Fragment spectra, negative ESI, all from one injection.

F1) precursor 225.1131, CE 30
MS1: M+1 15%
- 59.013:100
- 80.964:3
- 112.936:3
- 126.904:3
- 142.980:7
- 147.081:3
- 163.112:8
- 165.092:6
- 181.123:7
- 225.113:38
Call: Ion C12H17O4-, likely [M-H]- of C12H18O4; structure open. tR 1.3 min.
Assigned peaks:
  m/z 225.113 C12H17O4- precursor
  m/z 181.123 C11H17O2-
  m/z 165.092 C10H13O2-
  m/z 163.112 C11H15O-
  m/z 59.013 C2H3O2-
Chance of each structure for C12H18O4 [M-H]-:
  41% 12-hydroxyjasmonic acid, O=C(O)CC1CCC(=O)C1CC=CCCO
  6% 4'-hydroxyjasmonic acid, CC(O)C=CCC1C(=O)CCC1CC(=O)O
  53% not listed

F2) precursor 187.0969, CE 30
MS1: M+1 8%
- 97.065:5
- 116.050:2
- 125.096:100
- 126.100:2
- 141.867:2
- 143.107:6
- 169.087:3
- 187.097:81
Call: Ion C9H15O4-, likely [M-H]- of C9H16O4; structure open. tR 1.4 min.
Assigned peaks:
  m/z 187.097 C9H15O4- precursor
  m/z 143.107 C8H15O2-
  m/z 125.096 C8H13O-
  m/z 97.065 C6H9O-
Chance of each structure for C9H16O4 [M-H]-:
  29% Azelaic acid, O=C(O)CCCCCCCC(=O)O
  71% not listed

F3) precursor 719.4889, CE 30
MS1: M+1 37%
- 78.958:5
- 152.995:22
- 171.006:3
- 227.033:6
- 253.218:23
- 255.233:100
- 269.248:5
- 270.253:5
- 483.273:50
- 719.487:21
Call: Level 3: PG 16:0_16:1 | C38H73O10P | [M-H]-. tR 1.4 min.
Assigned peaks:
  m/z 719.487 C38H72O10P- precursor
  m/z 269.248 C17H33O2-
  m/z 227.033 C13H7O4-
  m/z 152.995 C3H6O5P-
  m/z 78.958 O3P-

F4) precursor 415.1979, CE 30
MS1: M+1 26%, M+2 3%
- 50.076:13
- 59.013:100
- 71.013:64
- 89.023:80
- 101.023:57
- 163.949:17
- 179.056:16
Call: Composition C20H31O9-; not identified further. tR 1.9 min.
Assigned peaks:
  m/z 101.023 C4H5O3-
  m/z 89.023 C3H5O3-
  m/z 71.013 C3H3O2-
  m/z 59.013 C2H3O2-

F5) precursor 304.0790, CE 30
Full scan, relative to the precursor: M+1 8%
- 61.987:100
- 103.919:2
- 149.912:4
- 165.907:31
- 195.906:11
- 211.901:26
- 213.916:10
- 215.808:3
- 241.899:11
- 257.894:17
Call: No annotation. tR 2.4 min.

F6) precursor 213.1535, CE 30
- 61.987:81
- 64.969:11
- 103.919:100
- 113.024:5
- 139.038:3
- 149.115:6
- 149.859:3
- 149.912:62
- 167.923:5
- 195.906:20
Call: No confident match or formula. tR 2.5 min.

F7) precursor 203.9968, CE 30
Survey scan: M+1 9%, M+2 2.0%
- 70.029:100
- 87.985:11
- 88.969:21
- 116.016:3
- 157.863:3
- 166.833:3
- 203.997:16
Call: Ion C6H6NO5S-, likely [M-H]- of C6H7NO5S; structure open. Likely class: Carboxylic acids and derivatives. tR 3.7 min.
Assigned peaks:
  m/z 203.997 C6H6NO5S- precursor
  m/z 88.969 C2HO2S-
  m/z 87.985 C2H2NOS-
  m/z 70.029 C3H4NO-

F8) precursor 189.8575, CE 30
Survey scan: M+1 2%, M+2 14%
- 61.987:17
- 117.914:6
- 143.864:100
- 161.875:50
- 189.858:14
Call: Unknown. tR 4.0 min.

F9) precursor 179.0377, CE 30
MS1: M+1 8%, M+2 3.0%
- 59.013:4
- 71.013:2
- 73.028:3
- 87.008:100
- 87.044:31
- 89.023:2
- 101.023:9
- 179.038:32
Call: Ion C6H11O4S-, likely [M-H]- of C6H12O4S; structure open. Likely class: Organooxygen compounds. tR 4.8 min.
Assigned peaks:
  m/z 179.038 C6H11O4S- precursor
  m/z 101.023 C4H5O3-
  m/z 87.044 C4H7O2-
  m/z 87.008 C3H3O3-
Chance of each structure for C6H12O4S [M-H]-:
  43% 1,3,4-trihydroxy-5-methylsulfanylpentan-2-one, CSCC(O)C(O)C(=O)CO
  14% S5-methyl-5-thio-ribose, CSCC1OC(O)C(O)C1O
  6% 6-methylthiane-2,3,4,5-tetrol, CC1SC(O)C(O)C(O)C1O
  4% 5-methylsulfanylcyclopentane-1,2,3,4-tetrol, CSC1C(O)C(O)C(O)C1O
  4% 2-(hydroxymethyl)-5-methylsulfanyloxolane-3,4-diol, CSC1OC(CO)C(O)C1O
  29% not listed

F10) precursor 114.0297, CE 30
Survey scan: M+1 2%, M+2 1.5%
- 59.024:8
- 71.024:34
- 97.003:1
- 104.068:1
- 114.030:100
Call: Ion C3H4N3O2-, likely [M-H]- of C3H5N3O2; structure open. tR 5.5 min.
Assigned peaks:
  m/z 114.030 C3H4N3O2- precursor
  m/z 97.003 C3HN2O2-
  m/z 71.024 C2H3N2O-
Chance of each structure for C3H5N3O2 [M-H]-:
  32% 1-Aminohydantoin, NN1CC(=O)NC1=O
  68% not listed

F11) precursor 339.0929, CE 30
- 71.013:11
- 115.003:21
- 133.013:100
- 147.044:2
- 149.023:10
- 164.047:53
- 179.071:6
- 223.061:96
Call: Composition C12H19O11-; not identified further. Another ion of the same compound would help confirm this. tR 5.6 min.
Assigned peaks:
  m/z 179.071 C10H11O3-
  m/z 164.047 C9H8O3-•
  m/z 149.023 C8H5O3-
  m/z 133.013 C4H5O5-
  m/z 115.003 C4H3O4-
  m/z 71.013 C3H3O2-

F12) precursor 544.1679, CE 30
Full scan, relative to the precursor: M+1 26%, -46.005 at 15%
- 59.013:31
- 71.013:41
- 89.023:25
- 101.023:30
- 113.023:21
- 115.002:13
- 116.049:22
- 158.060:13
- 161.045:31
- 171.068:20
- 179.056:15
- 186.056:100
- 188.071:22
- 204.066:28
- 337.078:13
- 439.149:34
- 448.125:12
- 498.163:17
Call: Composition C23H30NO14-; not identified further. tR 5.7 min.
Assigned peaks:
  m/z 337.078 C15H15NO8-•
  m/z 188.071 C11H10NO2-
  m/z 186.056 C11H8NO2-
  m/z 179.056 C6H11O6-
  m/z 171.068 C11H9NO-•
  m/z 161.045 C6H9O5-
  m/z 158.060 C10H8NO-
  m/z 116.049 C8H6N-
  m/z 115.002 C4H3O4-
  m/z 113.023 C5H5O3-
  m/z 101.023 C4H5O3-
  m/z 89.023 C3H5O3-
  m/z 71.013 C3H3O2-
  m/z 59.013 C2H3O2-

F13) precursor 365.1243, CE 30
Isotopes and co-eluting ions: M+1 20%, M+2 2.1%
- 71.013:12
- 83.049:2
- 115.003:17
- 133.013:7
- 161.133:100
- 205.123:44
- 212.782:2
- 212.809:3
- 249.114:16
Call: Ion C18H21O8-, likely [M-H]- of C18H22O8; structure open. tR 5.8 min.
Assigned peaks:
  m/z 205.123 C13H17O2-
  m/z 161.133 C12H17-
  m/z 133.013 C4H5O5-
  m/z 115.003 C4H3O4-
  m/z 71.013 C3H3O2-

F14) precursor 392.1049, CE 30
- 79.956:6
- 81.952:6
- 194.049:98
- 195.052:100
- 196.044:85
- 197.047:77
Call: No annotation. tR 6.2 min.

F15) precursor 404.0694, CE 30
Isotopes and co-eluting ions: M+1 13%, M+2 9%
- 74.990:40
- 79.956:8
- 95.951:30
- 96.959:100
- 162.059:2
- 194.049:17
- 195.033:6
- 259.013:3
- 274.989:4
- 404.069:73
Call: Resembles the [M-H]- spectrum of 4-Methylthiobutyl glucosinolate (CSCCCCC(=NOS(=O)(=O)O)SC1OC(CO)C(O)C(O)C1O, m/z 420.0462); the precursor differs by +O -S. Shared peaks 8, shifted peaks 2. Ion C12H22NO10S2-, neutral C12H23NO10S2. The scaffold is a hypothesis. tR 6.5 min.
Assigned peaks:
  m/z 404.069 C12H22NO10S2- precursor
  m/z 274.989 C6H11O8S2-
  m/z 195.033 C6H11O5S-
  m/z 162.059 C6H12NO2S-
  m/z 96.959 HO4S-
  m/z 74.990 C2H3OS-

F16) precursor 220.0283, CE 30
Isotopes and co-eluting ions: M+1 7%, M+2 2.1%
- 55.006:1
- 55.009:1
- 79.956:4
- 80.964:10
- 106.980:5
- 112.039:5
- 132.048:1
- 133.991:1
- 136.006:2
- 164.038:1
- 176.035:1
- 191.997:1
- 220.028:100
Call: Composition C7H10NO5S-; not identified further. tR 6.6 min.
Assigned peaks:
  m/z 220.028 C7H10NO5S- precursor
  m/z 191.997 C5H6NO5S-
  m/z 164.038 C5H10NO3S-
  m/z 136.006 C3H6NO3S-
  m/z 133.991 C3H4NO3S-
  m/z 132.048 C5H10NOS-
  m/z 112.039 C5H6NO2-
  m/z 106.980 C2H3O3S-
  m/z 80.964 HO3S-

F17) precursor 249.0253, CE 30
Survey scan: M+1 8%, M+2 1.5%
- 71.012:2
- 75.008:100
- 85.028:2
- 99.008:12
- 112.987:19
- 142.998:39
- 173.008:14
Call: Ion C8H9O9-, likely [M-H]- of C8H10O9; structure open. tR 7.1 min.
Assigned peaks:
  m/z 173.008 C6H5O6-
  m/z 142.998 C5H3O5-
  m/z 112.987 C4HO4-
  m/z 99.008 C4H3O3-
  m/z 75.008 C2H3O3-
Chance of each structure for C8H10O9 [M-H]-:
  12% bis(2-hydroxyacetyl) 2-hydroxybutanedioate, O=C(CO)OC(=O)CC(O)C(=O)OC(=O)CO
  88% not listed

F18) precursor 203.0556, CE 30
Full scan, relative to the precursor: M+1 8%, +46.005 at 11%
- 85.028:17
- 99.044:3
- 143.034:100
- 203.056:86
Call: Best ion formula, uncertain: C8H11O6-. tR 7.4 min.
Assigned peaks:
  m/z 203.056 C8H11O6- precursor
  m/z 143.034 C6H7O4-
  m/z 85.028 C4H5O2-

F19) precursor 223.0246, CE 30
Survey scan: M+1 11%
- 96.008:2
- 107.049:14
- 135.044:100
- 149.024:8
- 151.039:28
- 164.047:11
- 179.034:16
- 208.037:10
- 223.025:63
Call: Ion C10H7O6-, likely [M-H]- of C10H8O6; structure open. tR 7.5 min.
Assigned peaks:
  m/z 223.025 C10H7O6- precursor
  m/z 179.034 C9H7O4-
  m/z 151.039 C8H7O3-
  m/z 149.024 C8H5O3-
  m/z 135.044 C8H7O2-
  m/z 107.049 C7H7O-
Chance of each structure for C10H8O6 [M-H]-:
  17% O=C1OC(=O)C2CC3C(=O)OC(=O)C3CC12
  9% CC12C(=O)OC(=O)C1C1(C)C(=O)OC(=O)C21
  5% Herbaric acid, O=C(O)CC1OC(=O)c2c(O)cc(O)cc21
  3% CC12C(=O)OC(=O)C1CC1C(=O)OC(=O)C12
  66% not listed

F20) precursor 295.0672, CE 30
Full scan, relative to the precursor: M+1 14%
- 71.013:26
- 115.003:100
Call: Ion C10H15O10-, likely [M-H]- of C10H16O10; structure open. tR 7.7 min.
Assigned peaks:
  m/z 115.003 C4H3O4-
  m/z 71.013 C3H3O2-
Chance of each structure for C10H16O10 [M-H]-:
  14% O=C(O)C=CC(=O)OC(O)C(O)C(O)C(O)C(O)CO
  7% Malic acid-1-O-glucopyranoside, O=C(O)CC(OC1OC(CO)C(O)C(O)C1O)C(=O)O
  3% O=CC(OC(=O)C(O)CC(=O)O)C(O)C(O)C(O)CO
  76% not listed

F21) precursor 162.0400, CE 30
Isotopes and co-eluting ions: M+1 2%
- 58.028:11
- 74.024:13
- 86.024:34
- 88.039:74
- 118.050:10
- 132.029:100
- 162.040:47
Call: Ion C5H8NO5-, likely [M-H]- of C5H9NO5; structure open. Likely class: Carboxylic acids and derivatives. tR 7.7 min.
Assigned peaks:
  m/z 162.040 C5H8NO5- precursor
  m/z 132.029 C4H6NO4-
  m/z 118.050 C4H8NO3-
  m/z 88.039 C3H6NO2-
  m/z 86.024 C3H4NO2-
  m/z 74.024 C2H4NO2-
  m/z 58.028 C2H4NO-
Chance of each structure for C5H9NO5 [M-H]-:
  20% 2-(2,3-dihydroxypropanoylamino)acetic acid, O=C(O)CNC(=O)C(O)CO (in silico)
  80% not listed

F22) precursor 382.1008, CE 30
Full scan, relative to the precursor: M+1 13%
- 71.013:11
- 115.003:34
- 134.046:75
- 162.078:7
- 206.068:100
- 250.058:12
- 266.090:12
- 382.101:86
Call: [M-H]-, C14H17N5O8, O=C(O)CC(Nc1ncnc2c1ncn2C1OC(CO)C(O)C1O)C(=O)O, S-N6-succinyladenosine [level 2]. Compound class: Nucleosides, nucleotides, and analogues > Purine nucleosides. tR 7.7 min.
Assigned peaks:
  m/z 382.101 C14H16N5O8- precursor
  m/z 266.090 C12H14N2O5-•
  m/z 162.078 C7H8N5-
  m/z 134.046 C5H4N5- deprotonated adenine
  m/z 115.003 C4H3O4- from *C(CC(=O)O)C(=O)O
  m/z 71.013 C3H3O2-

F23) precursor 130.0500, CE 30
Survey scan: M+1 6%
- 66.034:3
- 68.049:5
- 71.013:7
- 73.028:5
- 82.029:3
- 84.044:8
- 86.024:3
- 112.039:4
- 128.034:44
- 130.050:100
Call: Putatively 4-hydroxyproline (C5H9NO3, [M-H]-): O=C(O)C1CC(O)CN1. Class: Carboxylic acids and derivatives. tR 8.0 min.
Assigned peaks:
  m/z 130.050 C5H8NO3- precursor
  m/z 112.039 C5H6NO2-
  m/z 86.024 C3H4NO2-
  m/z 84.044 C4H6NO-
  m/z 82.029 C4H4NO-
  m/z 73.028 C3H5O2-
  m/z 71.013 C3H3O2-
  m/z 68.049 C4H6N-
  m/z 66.034 C4H4N-

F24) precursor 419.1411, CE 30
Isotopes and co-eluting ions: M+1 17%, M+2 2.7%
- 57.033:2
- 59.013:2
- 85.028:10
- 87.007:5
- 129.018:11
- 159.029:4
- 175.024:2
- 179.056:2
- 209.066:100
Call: Composition C14H27O14-; not identified further. Another ion of the same compound would help confirm this. tR 8.0 min.
Assigned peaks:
  m/z 209.066 C7H13O7-
  m/z 129.018 C5H5O4-
  m/z 87.007 C3H3O3-
  m/z 85.028 C4H5O2-

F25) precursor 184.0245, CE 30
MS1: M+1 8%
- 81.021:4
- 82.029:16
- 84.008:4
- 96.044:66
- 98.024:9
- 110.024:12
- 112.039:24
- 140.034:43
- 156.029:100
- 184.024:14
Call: Composition C7H6NO5-; not identified further. tR 8.1 min.
Assigned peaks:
  m/z 184.024 C7H6NO5- precursor
  m/z 156.029 C6H6NO4-
  m/z 140.034 C6H6NO3-
  m/z 112.039 C5H6NO2-
  m/z 110.024 C5H4NO2-
  m/z 98.024 C4H4NO2-
  m/z 96.044 C5H6NO-
  m/z 82.029 C4H4NO-

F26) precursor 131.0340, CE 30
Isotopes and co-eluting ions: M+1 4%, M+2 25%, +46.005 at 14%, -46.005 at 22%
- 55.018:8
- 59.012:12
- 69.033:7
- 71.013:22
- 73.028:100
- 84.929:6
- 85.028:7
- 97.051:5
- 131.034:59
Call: Composition C5H7O4-; not identified further. tR 8.2 min.
Assigned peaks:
  m/z 131.034 C5H7O4- precursor
  m/z 85.028 C4H5O2-
  m/z 73.028 C3H5O2-
  m/z 71.013 C3H3O2-
  m/z 69.033 C4H5O-
  m/z 59.012 C2H3O2-
  m/z 55.018 C3H3O-

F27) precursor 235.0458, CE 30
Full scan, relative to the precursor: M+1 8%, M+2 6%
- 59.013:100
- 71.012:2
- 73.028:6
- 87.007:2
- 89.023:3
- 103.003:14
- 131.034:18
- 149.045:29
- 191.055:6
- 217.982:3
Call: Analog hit: 4-[(E)-3-(3,4-dihydroxyphenyl)prop-2-enoyl]oxy-2,3-dihydroxy-2-methylbutanoic acid | CC(O)(C(=O)O)C(O)COC(=O)C=Cc1ccc(O)c(O)c1 | [M-H]- | delta -76.0313 | -C6H4. 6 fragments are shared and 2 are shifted. Formula C8H12O8, [M-H]-. The link is tentative. tR 8.2 min.
Assigned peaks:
  m/z 149.045 C5H9O5-
  m/z 131.034 C5H7O4-
  m/z 103.003 C3H3O4-
  m/z 89.023 C3H5O3-
  m/z 87.007 C3H3O3-
  m/z 73.028 C3H5O2-
  m/z 71.012 C3H3O2-
  m/z 59.013 C2H3O2-

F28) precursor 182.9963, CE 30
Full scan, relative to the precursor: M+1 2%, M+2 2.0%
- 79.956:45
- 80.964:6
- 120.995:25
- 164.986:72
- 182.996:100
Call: Ion C4H7O6S-, likely [M-H]- of C4H8O6S; structure open. tR 8.6 min.
Assigned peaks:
  m/z 182.996 C4H7O6S- precursor
  m/z 164.986 C4H5O5S-
  m/z 120.995 C3H5O3S-
  m/z 80.964 HO3S-
Chance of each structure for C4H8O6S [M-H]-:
  22% 2-hydroxy-4-sulfobutanoic acid, O=C(O)C(O)CCS(=O)(=O)O
  4% 3-hydroxy-4-sulfobutanoic acid, O=C(O)CC(O)CS(=O)(=O)O
  3% O=C(O)CCC(O)S(=O)(=O)O (in silico)
  71% not listed

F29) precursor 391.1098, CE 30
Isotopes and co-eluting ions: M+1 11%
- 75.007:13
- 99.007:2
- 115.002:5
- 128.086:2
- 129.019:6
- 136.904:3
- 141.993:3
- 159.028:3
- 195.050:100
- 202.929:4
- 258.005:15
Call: Composition C12H23O14-; not identified further. tR 9.1 min.
Assigned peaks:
  m/z 195.050 C6H11O7-
  m/z 129.019 C5H5O4-
  m/z 115.002 C4H3O4-
  m/z 75.007 C2H3O3-

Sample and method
Organism: Arabidopsis thaliana
Mass spectrometer: Thermo Q Exactive HF hybrid Orbitrap
Material: plant tissue
Method: HILIC amide, negative mode
Study: Arabidopsis Nit1 knockout metabolomics
